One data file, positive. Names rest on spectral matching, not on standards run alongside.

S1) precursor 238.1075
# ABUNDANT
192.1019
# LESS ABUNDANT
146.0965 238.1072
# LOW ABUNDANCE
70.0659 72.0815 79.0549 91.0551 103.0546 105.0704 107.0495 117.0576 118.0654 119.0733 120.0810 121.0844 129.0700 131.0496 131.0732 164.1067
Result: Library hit: CC(NC(Cc1ccccc1)C(=O)O)C(=O)O; C12H15NO4; [M+H]+. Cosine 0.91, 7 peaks. Retention 0.9 min.
Fragment ions: 238.1072 = C12H16NO4+ precursor; 192.1019 = C11H14NO2+ (CH2O2 lost); 164.1067 = C10H14NO+ (C2H2O3 lost); 146.0965 = C10H12N+ (C2H4O4 lost); 131.0496 = C9H7O+; 120.0810 = C8H10N+ phenylalanine immonium; 118.0654 = C8H8N+; 107.0495 = C7H7O+; 105.0704 = C8H9+; 103.0546 = C8H7+

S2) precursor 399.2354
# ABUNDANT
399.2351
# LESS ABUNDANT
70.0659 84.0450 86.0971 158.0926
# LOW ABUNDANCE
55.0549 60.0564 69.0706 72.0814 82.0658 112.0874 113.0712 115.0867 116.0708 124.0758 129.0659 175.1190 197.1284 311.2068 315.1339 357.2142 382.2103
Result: Neutral formula C17H30N6O5 ([M+H]+); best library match Pyroglutamylisoleucylarginine, SMILES CCC(C)C(NC(=O)C1CCC(=O)N1)C(=O)NC(CCCN=C(N)N)C(=O)O. Regioisomers cannot be ruled out by MS2. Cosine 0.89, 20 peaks. Retention 1.3 min.
Fragment ions: 399.2351 = C17H31N6O5+ precursor; 382.2103 = C17H28N5O5+ (NH3 lost); 357.2142 = C16H29N4O5+ (CH2N2 lost); 197.1284 = C10H17N2O2+; 175.1190 = C6H15N4O2+; 158.0926 = C6H12N3O2+; 129.0659 = C5H9N2O2+; 116.0708 = C5H10NO2+; 115.0867 = C5H11N2O+; 113.0712 = C5H9N2O+; 112.0874 = C5H10N3+; 86.0971 = C5H12N+; 84.0450 = C4H6NO+; 72.0814 = C4H10N+; 70.0659 = C4H8N+; 69.0706 = C5H9+

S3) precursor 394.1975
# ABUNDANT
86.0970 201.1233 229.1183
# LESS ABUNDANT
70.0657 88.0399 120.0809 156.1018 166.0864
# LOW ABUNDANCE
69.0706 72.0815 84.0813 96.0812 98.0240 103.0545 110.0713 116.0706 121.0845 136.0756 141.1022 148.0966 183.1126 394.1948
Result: Formula C19H27N3O6, ion [M+H]+. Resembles Glu-Val-Phe (CC(C)C(NC(=O)C(N)CCC(=O)O)C(=O)NC(Cc1ccccc1)C(=O)O) but not peak for peak; possibly an isomer. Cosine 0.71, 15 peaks. Retention 2.3 min.
Fragment ions: 394.1948 = C19H28N3O6+ precursor; 229.1183 = C10H17N2O4+; 201.1233 = C9H17N2O3+; 183.1126 = C9H15N2O2+; 166.0864 = C9H12NO2+; 156.1018 = C8H14NO2+; 136.0756 = C8H10NO+; 120.0809 = C8H10N+; 116.0706 = C5H10NO2+; 110.0713 = C5H8N3+; 86.0970 = C5H12N+; 84.0813 = C5H10N+; 72.0815 = C4H10N+; 70.0657 = C4H8N+

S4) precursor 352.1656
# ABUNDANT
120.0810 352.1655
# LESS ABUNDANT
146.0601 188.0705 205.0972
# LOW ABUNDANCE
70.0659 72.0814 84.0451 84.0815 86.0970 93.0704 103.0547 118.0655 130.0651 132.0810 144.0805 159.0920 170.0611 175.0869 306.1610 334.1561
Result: [M+H]+, C20H21N3O3, NC(Cc1ccccc1)C(=O)NC(Cc1c[nH]c2ccccc12)C(=O)O, H-phe-trp-oh [level 2]. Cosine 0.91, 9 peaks. Retention 2.3 min.
Fragment ions: 352.1655 = C20H22N3O3+ precursor; 306.1610 = C19H20N3O+ (CH2O2 lost); 205.0972 = C11H13N2O2+ from *NC(Cc1c[nH]c2ccccc12)C(=O)O; 188.0705 = C11H10NO2+ from *C(Cc1c[nH]c2ccccc12)C(=O)O; 175.0869 = C10H11N2O+; 159.0920 = C10H11N2+ tryptophan immonium; 146.0601 = C9H8NO+; 130.0651 = C9H8N+ indolylmethyl (quinolinium); 120.0810 = C8H10N+ phenylalanine immonium; 103.0547 = C8H7+

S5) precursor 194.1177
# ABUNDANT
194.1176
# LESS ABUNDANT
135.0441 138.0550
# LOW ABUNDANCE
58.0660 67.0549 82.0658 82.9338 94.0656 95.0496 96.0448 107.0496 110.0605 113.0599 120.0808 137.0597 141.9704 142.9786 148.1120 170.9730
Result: Tentative: Isobutamben (C11H15NO2, [M+H]+), CC(C)COC(=O)c1ccc(N)cc1, or a close isomer. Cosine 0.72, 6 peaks. Retention 2.6 min.
Fragment ions: 194.1176 = C11H16NO2+ precursor; 138.0550 = C7H8NO2+ (C4H8 lost); 135.0441 = C8H7O2+ (C3H9N lost); 107.0496 = C7H7O+ (C4H9NO lost); 95.0496 = C6H7O+ (C5H9NO lost); 94.0656 = C6H8N+; 58.0660 = C3H8N+

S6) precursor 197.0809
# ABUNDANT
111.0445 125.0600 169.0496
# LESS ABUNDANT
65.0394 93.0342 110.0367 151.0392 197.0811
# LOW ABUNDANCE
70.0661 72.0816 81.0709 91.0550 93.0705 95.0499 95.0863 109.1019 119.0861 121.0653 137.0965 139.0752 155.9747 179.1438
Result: Level 2: Ethyl vanillate | C10H12O4 | [M+H]+ | CCOC(=O)c1ccc(O)c(OC)c1. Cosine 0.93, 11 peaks. Retention 2.8 min.
Fragment ions: 197.0811 = C10H13O4+ precursor; 169.0496 = C8H9O4+ (C2H4 lost); 151.0392 = C8H7O3+ (C2H6O lost); 125.0600 = C7H9O2+ from *c1ccc(O)c(OC)c1; 121.0653 = C8H9O+ (C2H4O3 lost); 111.0445 = C6H7O2+ (C4H6O2 lost); 110.0367 = C6H6O2+•; 95.0499 = C6H7O+; 93.0705 = C7H9+; 93.0342 = C6H5O+; 91.0550 = C7H7+; 65.0394 = C5H5+

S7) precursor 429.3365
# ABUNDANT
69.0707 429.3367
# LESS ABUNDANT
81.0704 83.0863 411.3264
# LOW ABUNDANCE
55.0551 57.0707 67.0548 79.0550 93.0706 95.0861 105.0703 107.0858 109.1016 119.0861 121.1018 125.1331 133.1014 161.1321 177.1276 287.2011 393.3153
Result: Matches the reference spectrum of Ergosterol peroxide. Formula C28H44O3, ion [M+H]+, structure CC12CCC3C4(C=CC5(CC(O)CCC35C)OO4)C1CCC2C(C)C=CC(C)C(C)C. Retention 6.2 min.
Fragment ions: 429.3367 = C28H45O3+ precursor; 411.3264 = C28H43O2+ (H2O lost); 393.3153 = C28H41O+ (2 H2O lost); 287.2011 = C19H27O2+; 161.1321 = C12H17+; 133.1014 = C10H13+; 125.1331 = C9H17+ from *C(C)C=CC(C)C(C)C; 121.1018 = C9H13+; 119.0861 = C9H11+; 109.1016 = C8H13+; 107.0858 = C8H11+; 105.0703 = C8H9+; 95.0861 = C7H11+; 93.0706 = C7H9+; 83.0863 = C6H11+; 81.0704 = C6H9+; 79.0550 = C6H7+; 69.0707 = C5H9+; 67.0548 = C5H7+; 57.0707 = C4H9+; 55.0551 = C4H7+

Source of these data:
Source: Arthrinium phaeospermum
Mass spectrometer: Q Exactive Plus
Preparation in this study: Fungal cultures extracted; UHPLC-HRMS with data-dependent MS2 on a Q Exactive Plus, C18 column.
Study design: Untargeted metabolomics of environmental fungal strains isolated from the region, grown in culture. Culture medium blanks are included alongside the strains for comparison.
Method: UHPLC-HRMS ddMS2 C18 Q Exactive Plus
Project: environmental fungi dataset 01
Keywords: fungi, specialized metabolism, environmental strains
